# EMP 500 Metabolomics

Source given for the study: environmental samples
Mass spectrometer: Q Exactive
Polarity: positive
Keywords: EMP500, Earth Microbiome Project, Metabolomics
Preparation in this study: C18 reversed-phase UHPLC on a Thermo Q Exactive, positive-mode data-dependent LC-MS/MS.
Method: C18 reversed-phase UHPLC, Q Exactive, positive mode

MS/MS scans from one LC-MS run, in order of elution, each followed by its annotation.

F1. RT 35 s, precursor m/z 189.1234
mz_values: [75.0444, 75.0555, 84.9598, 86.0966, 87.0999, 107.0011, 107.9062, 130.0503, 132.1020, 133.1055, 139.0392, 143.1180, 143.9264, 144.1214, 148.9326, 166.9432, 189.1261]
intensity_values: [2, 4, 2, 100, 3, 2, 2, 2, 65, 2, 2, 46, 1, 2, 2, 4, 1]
ion: [null, "C2H7N2O+", null, "C5H12N+", null, null, null, null, "C6H14NO2+", null, null, "C7H15N2O+", null, null, null, null, null]
What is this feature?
Likely formula C8H16N2O3 ([M+H]+, ion C8H17N2O3+). Class: Carboxylic acids and derivatives.
Possible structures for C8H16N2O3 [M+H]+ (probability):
  0.15 Gly-Ile, CCC(C)C(NC(=O)CN)C(=O)O
  0.12 Gly-Leu, CC(C)CC(NC(=O)CN)C(=O)O
  0.73 none of these

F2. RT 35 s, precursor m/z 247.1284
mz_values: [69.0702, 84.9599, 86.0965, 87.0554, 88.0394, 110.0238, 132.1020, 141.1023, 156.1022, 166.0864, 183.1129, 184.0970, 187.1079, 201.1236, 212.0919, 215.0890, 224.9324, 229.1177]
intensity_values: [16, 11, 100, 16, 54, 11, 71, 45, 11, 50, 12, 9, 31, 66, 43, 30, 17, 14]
ion: ["C5H9+", null, "C5H12N+", "C3H7N2O+", "C3H6NO2+", "C5H4NO2+", "C6H14NO2+", "C7H13N2O+", "C8H14NO2+", "C9H12NO2+", "C9H15N2O2+", "C9H14NO3+", "C8H15N2O3+", "C9H17N2O3+", "C10H14NO4+", null, null, "C10H17N2O4+"]
Which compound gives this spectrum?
Likely formula C10H18N2O5 ([M+H]+, ion C10H19N2O5+). Class: Carboxylic acids and derivatives.
Possible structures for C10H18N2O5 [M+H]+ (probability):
  0.16 Asp-Ile, CCC(C)C(NC(=O)C(N)CC(=O)O)C(=O)O
  0.10 aspartylleucine, CC(C)CC(NC(=O)C(N)CC(=O)O)C(=O)O
  0.74 none of these

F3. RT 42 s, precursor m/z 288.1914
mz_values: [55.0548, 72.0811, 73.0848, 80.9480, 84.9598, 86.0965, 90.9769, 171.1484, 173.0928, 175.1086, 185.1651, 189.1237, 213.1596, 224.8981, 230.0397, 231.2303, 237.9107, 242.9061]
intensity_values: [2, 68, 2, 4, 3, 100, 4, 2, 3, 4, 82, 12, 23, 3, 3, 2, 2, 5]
ion: [null, "C4H10N+", null, null, null, "C5H12N+", null, null, null, "C7H15N2O3+", "C10H21N2O+", "C8H17N2O3+", "C11H21N2O2+", null, null, null, null, null]
Best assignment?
Likely formula C13H25N3O4 ([M+H]+, ion C13H26N3O4+). Class: Polypeptides.
Possible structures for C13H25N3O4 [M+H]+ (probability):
  0.43 Ile-Val-Gly, CCC(C)C(N)C(=O)NC(C(=O)NCC(=O)O)C(C)C
  0.04 Val-Ile-Gly, CCC(C)C(NC(=O)C(N)C(C)C)C(=O)NCC(=O)O
  0.53 none of these

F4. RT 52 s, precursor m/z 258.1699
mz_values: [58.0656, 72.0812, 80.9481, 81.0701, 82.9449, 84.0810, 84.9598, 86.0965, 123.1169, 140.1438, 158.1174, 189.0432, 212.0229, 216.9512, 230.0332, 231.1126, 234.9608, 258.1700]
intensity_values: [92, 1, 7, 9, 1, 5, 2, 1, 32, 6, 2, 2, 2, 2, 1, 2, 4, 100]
ion: ["C3H8N+", null, null, "C6H9+", null, "C5H10N+", null, null, "C9H15+", "C9H18N+", null, null, null, null, null, null, null, "C13H24NO4+ precursor"]
Annotation?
Likely formula C13H23NO4 ([M+H]+, ion C13H24NO4+).
Possible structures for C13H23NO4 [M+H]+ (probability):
  0.39 4-oxo-4-(2,2,6,6-tetramethylpiperidin-4-yl)oxybutanoic acid, CC1(C)CC(OC(=O)CCC(=O)O)CC(C)(C)N1
  0.07 COC(=O)CC(=O)OC1CC(C)(C)NC(C)(C)C1
  0.54 none of these

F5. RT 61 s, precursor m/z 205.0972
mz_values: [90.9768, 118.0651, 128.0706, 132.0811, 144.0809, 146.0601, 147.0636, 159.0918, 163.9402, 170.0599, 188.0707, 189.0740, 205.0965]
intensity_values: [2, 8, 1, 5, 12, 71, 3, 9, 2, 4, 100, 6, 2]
ion: [null, "C8H8N+", null, "C9H10N+", "C10H10N+", "C9H8NO+", null, "C10H11N2+", null, "C11H8NO+", "C11H10NO2+", null, "C11H13N2O2+ precursor"]
Which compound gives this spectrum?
Tryptophan, C11H12N2O2, [M+H]+, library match (level 2). SMILES NC(Cc1c[nH]c2ccccc12)C(=O)O Ambiguous: O=C(O)CNCc1c[nH]c2ccccc12 fits too.

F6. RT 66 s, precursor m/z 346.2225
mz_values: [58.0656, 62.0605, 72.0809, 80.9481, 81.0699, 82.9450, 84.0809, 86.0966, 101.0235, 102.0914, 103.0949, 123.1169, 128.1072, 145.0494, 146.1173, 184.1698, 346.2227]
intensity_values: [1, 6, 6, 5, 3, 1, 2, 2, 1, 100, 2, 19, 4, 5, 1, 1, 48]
ion: [null, "C2H8NO+", "C4H10N+", null, null, null, null, null, null, "C5H12NO+", null, "C9H15+", null, "C6H9O4+", null, null, "C17H32NO6+ precursor"]
What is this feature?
Likely formula C17H31NO6 ([M+H]+, ion C17H32NO6+).
Possible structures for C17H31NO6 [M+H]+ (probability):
  0.16 CC1(C)CC(OC(=O)CCC(=O)OCCO)CC(C)(C)N1CCO (in silico)
  0.05 CC1(C)CC(OCCOC(=O)CCC(=O)O)CC(C)(C)N1CCO (in silico)
  0.79 none of these

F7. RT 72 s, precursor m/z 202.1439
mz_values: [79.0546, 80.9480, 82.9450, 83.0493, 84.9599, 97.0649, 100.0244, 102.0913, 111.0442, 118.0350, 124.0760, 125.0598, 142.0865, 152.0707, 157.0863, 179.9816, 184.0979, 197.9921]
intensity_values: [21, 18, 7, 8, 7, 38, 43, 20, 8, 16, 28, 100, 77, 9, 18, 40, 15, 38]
ion: ["C6H7+", null, null, "C5H7O+", null, "C6H9O+", null, "C5H12NO+", "C6H7O2+", null, "C7H10NO+", "C7H9O2+", "C7H12NO2+", null, "C8H13O3+", null, null, null]
Which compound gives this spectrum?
The ion is C10H20NO3+.

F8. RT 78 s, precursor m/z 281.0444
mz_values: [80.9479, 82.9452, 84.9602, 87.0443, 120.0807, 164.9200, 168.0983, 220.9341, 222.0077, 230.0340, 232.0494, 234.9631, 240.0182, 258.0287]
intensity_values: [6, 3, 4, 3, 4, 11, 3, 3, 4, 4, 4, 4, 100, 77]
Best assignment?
Unassigned.

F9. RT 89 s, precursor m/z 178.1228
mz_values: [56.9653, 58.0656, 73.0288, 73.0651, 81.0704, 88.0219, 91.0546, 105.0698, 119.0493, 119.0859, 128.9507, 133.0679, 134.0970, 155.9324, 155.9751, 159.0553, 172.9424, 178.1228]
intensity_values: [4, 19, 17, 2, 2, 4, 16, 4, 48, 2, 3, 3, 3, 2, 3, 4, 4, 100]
ion: [null, "C3H8N+", null, "C4H9O+", "C6H9+", null, "C7H7+", "C8H9+", "C8H7O+", "C9H11+", null, null, "C9H12N+", null, null, null, null, "C11H16NO+ precursor"]
Annotation?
The ion is C11H16NO+.
Possible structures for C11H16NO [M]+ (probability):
  0.40 trimethyl(phenacyl)azanium, C[N+](C)(C)CC(=O)c1ccccc1
  0.14 (2-formylphenyl)methyl-trimethylazanium, C[N+](C)(C)Cc1ccccc1C=O
  0.10 (3-formylphenyl)methyl-trimethylazanium, C[N+](C)(C)Cc1cccc(C=O)c1
  0.03 (4-formylphenyl)methyl-trimethylazanium, C[N+](C)(C)Cc1ccc(C=O)cc1
  0.33 none of these

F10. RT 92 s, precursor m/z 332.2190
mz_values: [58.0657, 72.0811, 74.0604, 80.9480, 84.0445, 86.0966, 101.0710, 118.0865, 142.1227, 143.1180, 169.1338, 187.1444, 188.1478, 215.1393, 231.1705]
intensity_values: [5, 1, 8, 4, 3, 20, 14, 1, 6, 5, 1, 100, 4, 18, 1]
ion: ["C3H8N+", null, "C3H8NO+", null, null, "C5H12N+", "C4H9N2O+", null, "C8H16NO+", "C7H15N2O+", null, "C9H19N2O2+", null, "C10H19N2O3+", null]
What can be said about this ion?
Likely formula C15H29N3O5 ([M+H]+, ion C15H30N3O5+). Class: Carboxylic acids and derivatives.
Possible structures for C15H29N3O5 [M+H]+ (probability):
  0.16 Thr-Leu-Val, CC(C)CC(NC(=O)C(N)C(C)O)C(=O)NC(C(=O)O)C(C)C
  0.11 Thr-Ile-Val, CCC(C)C(NC(=O)C(N)C(C)O)C(=O)NC(C(=O)O)C(C)C
  0.73 none of these

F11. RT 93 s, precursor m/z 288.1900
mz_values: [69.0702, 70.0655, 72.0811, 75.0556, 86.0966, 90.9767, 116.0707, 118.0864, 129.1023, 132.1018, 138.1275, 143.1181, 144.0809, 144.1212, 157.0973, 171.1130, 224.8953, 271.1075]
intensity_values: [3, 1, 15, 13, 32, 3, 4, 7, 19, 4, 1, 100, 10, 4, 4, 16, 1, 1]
ion: [null, null, "C4H10N+", "C2H7N2O+", "C5H12N+", null, null, "C5H12NO2+", "C6H13N2O+", null, null, "C7H15N2O+", "C10H10N+", null, null, "C8H15N2O2+", null, null]
What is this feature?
Likely formula C13H25N3O4 ([M+H]+, ion C13H26N3O4+).
Possible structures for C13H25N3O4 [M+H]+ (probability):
  0.23 Gly-Ile-Val, CCC(C)C(NC(=O)CN)C(=O)NC(C(=O)O)C(C)C
  0.07 Gly-Leu-Val, CC(C)CC(NC(=O)CN)C(=O)NC(C(=O)O)C(C)C
  0.70 none of these

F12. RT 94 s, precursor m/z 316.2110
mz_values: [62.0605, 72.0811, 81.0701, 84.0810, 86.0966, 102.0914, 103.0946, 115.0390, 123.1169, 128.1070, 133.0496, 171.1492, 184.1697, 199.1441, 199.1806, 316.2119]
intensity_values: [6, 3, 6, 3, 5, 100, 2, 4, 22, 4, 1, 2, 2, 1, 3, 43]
ion: ["C2H8NO+", null, "C6H9+", null, "C5H12N+", "C5H12NO+", null, "C5H7O3+", "C9H15+", null, null, null, null, null, null, "C16H30NO5+ precursor"]
Identity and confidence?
Likely formula C16H29NO5 ([M+H]+, ion C16H30NO5+). Class: Fatty Acyls.
Possible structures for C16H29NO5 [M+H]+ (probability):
  0.11 COC(=O)CCC(=O)OCCN1C(C)(C)CC(O)CC1(C)C
  0.03 CC1(C)CC(OC(=O)CCCC(=O)O)CC(C)(C)N1CCO (in silico)
  0.03 COC(=O)CCC(=O)OC1CC(C)(C)N(CCO)C(C)(C)C1 (in silico)
  0.83 none of these

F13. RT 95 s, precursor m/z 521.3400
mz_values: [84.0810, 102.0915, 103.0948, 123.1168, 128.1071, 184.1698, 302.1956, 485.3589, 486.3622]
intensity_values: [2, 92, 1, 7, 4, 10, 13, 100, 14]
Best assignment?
Unassigned.

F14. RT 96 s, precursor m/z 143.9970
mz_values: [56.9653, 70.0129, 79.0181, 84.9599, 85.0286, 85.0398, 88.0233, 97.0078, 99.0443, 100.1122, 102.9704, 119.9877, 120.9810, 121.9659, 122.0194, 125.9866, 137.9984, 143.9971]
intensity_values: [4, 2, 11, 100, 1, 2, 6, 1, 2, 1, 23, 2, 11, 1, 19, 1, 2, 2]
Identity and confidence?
Not annotated.

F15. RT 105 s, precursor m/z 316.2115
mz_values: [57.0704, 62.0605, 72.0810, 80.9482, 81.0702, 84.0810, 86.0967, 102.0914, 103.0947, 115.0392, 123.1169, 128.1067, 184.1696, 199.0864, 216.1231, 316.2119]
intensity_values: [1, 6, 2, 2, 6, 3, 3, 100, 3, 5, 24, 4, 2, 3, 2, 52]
ion: [null, "C2H8NO+", null, null, "C6H9+", null, null, "C5H12NO+", null, "C5H7O3+", "C9H15+", "C7H14NO+", null, null, null, "C16H30NO5+ precursor"]
Annotation?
Likely formula C16H29NO5 ([M+H]+, ion C16H30NO5+).
Possible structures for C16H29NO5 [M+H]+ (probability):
  0.11 COC(=O)CCC(=O)OCCN1C(C)(C)CC(O)CC1(C)C
  0.03 CC1(C)CC(OC(=O)CCCC(=O)O)CC(C)(C)N1CCO (in silico)
  0.03 COC(=O)CCC(=O)OC1CC(C)(C)N(CCO)C(C)(C)C1 (in silico)
  0.83 none of these

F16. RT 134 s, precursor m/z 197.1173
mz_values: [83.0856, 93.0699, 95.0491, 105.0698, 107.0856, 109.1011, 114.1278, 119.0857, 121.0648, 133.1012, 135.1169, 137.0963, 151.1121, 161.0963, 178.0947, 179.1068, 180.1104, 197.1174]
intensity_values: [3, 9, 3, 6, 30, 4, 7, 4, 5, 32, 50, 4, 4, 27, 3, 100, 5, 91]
ion: [null, "C7H9+", "C6H7O+", "C8H9+", "C8H11+", "C8H13+", null, "C9H11+", "C8H9O+", "C10H13+", "C10H15+", "C9H13O+", "C10H15O+", "C11H13O+", null, "C11H15O2+", null, "C11H17O3+ precursor"]
Which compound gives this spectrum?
Loliolide, C11H16O3, [M+H]+, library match (level 2). SMILES CC1(C)CC(O)CC2(C)OC(=O)C=C12. Class: Benzofurans.

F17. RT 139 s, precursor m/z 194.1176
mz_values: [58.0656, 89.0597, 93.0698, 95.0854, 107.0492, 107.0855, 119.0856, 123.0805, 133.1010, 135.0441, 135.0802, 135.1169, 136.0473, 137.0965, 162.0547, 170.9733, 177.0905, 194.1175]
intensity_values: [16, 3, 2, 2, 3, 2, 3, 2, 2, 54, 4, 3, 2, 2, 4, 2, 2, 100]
ion: ["C3H8N+", null, null, null, "C7H7O+", "C8H11+", "C9H11+", null, null, "C8H7O2+", "C9H11O+", "C10H15+", null, "C9H13O+", null, null, null, "C11H16NO2+ precursor"]
Annotation?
The ion is C11H16NO2+.
Possible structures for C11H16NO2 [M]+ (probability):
  0.30 (4-carboxyphenyl)methyl-trimethylazanium, C[N+](C)(C)Cc1ccc(C(=O)O)cc1
  0.70 none of these

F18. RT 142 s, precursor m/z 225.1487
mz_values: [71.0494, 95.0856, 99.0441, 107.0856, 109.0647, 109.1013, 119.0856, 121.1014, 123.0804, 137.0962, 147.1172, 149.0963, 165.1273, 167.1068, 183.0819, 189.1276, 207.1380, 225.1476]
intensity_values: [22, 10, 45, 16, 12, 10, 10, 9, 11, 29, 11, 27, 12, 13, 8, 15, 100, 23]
ion: ["C4H7O+", "C7H11+", "C5H7O2+", "C8H11+", "C7H9O+", "C8H13+", "C9H11+", "C9H13+", "C8H11O+", "C9H13O+", "C11H15+", "C10H13O+", "C11H17O+", "C10H15O2+", null, "C13H17O+", "C13H19O2+", "C13H21O3+ precursor"]
What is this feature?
The ion is C13H21O3+.

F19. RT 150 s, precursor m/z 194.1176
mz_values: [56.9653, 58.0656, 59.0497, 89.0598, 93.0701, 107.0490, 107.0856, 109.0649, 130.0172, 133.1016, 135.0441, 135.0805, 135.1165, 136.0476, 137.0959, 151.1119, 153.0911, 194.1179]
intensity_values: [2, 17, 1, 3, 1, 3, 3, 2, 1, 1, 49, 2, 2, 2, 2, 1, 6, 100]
ion: [null, "C3H8N+", null, null, null, "C7H7O+", "C8H11+", null, null, null, "C8H7O2+", null, "C10H15+", null, "C9H13O+", null, "C9H13O2+", "C11H16NO2+ precursor"]
Best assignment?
The ion is C11H16NO2+.
Possible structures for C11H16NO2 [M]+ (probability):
  0.30 (4-carboxyphenyl)methyl-trimethylazanium, C[N+](C)(C)Cc1ccc(C(=O)O)cc1
  0.70 none of these

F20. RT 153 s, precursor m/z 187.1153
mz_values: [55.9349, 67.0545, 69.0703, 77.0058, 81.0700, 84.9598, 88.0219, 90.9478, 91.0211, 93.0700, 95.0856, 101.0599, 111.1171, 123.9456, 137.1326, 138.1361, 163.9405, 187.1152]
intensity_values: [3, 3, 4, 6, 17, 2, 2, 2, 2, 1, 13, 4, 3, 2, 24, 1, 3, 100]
ion: [null, "C5H7+", "C5H9+", "C2H5OS+", "C6H9+", null, null, null, "C3H7OS+", "C7H9+", "C7H11+", null, "C8H15+", null, "C10H17+", null, null, "C10H19OS+ precursor"]
Identity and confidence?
The ion is C10H19OS+.

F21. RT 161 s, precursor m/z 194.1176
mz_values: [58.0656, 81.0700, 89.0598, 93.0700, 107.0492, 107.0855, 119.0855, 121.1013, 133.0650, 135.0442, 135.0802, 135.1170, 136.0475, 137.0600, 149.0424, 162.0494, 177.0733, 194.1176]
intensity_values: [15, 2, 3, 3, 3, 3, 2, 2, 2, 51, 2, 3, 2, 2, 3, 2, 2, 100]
ion: ["C3H8N+", "C6H9+", null, "C7H9+", "C7H7O+", "C8H11+", null, null, "C9H9O+", "C8H7O2+", null, "C10H15+", null, "C8H9O2+", null, null, null, "C11H16NO2+ precursor"]
What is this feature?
The ion is C11H16NO2+.
Possible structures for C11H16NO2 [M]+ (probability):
  0.30 (4-carboxyphenyl)methyl-trimethylazanium, C[N+](C)(C)Cc1ccc(C(=O)O)cc1
  0.70 none of these

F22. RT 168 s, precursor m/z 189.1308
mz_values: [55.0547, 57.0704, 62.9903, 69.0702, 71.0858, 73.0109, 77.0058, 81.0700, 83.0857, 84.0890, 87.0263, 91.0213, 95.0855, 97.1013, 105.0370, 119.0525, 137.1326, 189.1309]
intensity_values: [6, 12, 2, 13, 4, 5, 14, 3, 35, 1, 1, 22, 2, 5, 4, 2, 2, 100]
ion: ["C4H7+", "C4H9+", "CH3OS+", "C5H9+", "C5H11+", "C3H5S+", "C2H5OS+", "C6H9+", "C6H11+", null, null, "C3H7OS+", "C7H11+", "C7H13+", "C4H9OS+", "C5H11OS+", "C10H17+", "C10H21OS+ precursor"]
What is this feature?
Likely formula C10H20OS ([M+H]+, ion C10H21OS+).

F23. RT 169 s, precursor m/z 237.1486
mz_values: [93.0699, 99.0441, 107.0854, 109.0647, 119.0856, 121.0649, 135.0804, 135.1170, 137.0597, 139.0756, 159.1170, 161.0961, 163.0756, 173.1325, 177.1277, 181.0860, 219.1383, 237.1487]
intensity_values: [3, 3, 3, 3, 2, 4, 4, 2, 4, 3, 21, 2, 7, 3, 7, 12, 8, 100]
ion: ["C7H9+", "C5H7O2+", "C8H11+", "C7H9O+", "C9H11+", "C8H9O+", "C9H11O+", "C10H15+", "C8H9O2+", "C8H11O2+", "C12H15+", "C11H13O+", "C10H11O2+", "C13H17+", "C12H17O+", "C10H13O3+", "C14H19O2+", "C14H21O3+ precursor"]
Which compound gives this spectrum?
Likely formula C14H20O3 ([M+H]+, ion C14H21O3+).

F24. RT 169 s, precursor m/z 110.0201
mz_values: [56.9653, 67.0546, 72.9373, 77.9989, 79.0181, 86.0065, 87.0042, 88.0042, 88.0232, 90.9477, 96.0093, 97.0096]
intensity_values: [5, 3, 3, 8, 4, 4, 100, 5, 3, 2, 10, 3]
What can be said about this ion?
Not annotated.

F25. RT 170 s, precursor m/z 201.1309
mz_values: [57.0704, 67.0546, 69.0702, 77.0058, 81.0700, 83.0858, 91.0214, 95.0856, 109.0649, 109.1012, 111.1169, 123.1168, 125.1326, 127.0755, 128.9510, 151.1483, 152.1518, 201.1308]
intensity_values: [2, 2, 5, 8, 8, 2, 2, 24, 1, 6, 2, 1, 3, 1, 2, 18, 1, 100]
ion: ["C4H9+", "C5H7+", "C5H9+", "C2H5OS+", "C6H9+", "C6H11+", "C3H7OS+", "C7H11+", "C7H9O+", "C8H13+", "C8H15+", "C9H15+", "C9H17+", null, null, "C11H19+", null, "C11H21OS+ precursor"]
Best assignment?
The ion is C11H21OS+.

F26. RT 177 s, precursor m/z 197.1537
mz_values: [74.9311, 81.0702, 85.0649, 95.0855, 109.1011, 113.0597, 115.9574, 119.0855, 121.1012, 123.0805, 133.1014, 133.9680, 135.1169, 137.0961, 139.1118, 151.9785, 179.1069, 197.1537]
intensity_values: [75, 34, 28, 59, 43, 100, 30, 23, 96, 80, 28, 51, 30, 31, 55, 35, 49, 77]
ion: [null, "C6H9+", "C5H9O+", "C7H11+", "C8H13+", "C6H9O2+", null, "C9H11+", "C9H13+", "C8H11O+", "C10H13+", null, "C10H15+", "C9H13O+", "C9H15O+", null, null, "C12H21O2+ precursor"]
Annotation?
The ion is C12H21O2+.

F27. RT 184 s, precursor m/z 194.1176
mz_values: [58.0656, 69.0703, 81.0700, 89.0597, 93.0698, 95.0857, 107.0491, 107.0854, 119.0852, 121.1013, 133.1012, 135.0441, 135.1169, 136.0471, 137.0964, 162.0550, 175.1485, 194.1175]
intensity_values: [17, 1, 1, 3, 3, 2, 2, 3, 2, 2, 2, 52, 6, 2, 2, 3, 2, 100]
ion: ["C3H8N+", null, null, null, "C7H9+", null, "C7H7O+", "C8H11+", "C9H11+", null, null, "C8H7O2+", "C10H15+", null, "C9H13O+", null, null, "C11H16NO2+ precursor"]
What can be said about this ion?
The ion is C11H16NO2+.
Possible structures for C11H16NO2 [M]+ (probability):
  0.30 (4-carboxyphenyl)methyl-trimethylazanium, C[N+](C)(C)Cc1ccc(C(=O)O)cc1
  0.70 none of these

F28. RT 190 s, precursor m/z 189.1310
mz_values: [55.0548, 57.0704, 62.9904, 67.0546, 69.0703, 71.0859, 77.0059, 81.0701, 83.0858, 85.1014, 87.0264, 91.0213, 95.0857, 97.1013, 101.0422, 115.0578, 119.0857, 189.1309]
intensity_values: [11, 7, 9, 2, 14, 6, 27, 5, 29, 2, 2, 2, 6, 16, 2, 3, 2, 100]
ion: ["C4H7+", "C4H9+", "CH3OS+", "C5H7+", "C5H9+", "C5H11+", "C2H5OS+", "C6H9+", "C6H11+", "C6H13+", "C4H7S+", "C3H7OS+", "C7H11+", "C7H13+", "C5H9S+", "C6H11S+", null, "C10H21OS+ precursor"]
Which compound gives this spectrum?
Likely formula C10H20OS ([M+H]+, ion C10H21OS+).

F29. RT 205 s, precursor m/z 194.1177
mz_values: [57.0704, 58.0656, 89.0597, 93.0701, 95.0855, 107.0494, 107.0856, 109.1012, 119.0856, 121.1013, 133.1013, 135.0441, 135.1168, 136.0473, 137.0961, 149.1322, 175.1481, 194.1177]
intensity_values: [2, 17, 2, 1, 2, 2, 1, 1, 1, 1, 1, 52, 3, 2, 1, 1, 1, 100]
ion: [null, "C3H8N+", null, null, null, "C7H7O+", null, null, null, null, null, "C8H7O2+", "C10H15+", null, null, null, null, "C11H16NO2+ precursor"]
What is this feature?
The ion is C11H16NO2+.
Possible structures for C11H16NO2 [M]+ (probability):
  0.30 (4-carboxyphenyl)methyl-trimethylazanium, C[N+](C)(C)Cc1ccc(C(=O)O)cc1
  0.70 none of these
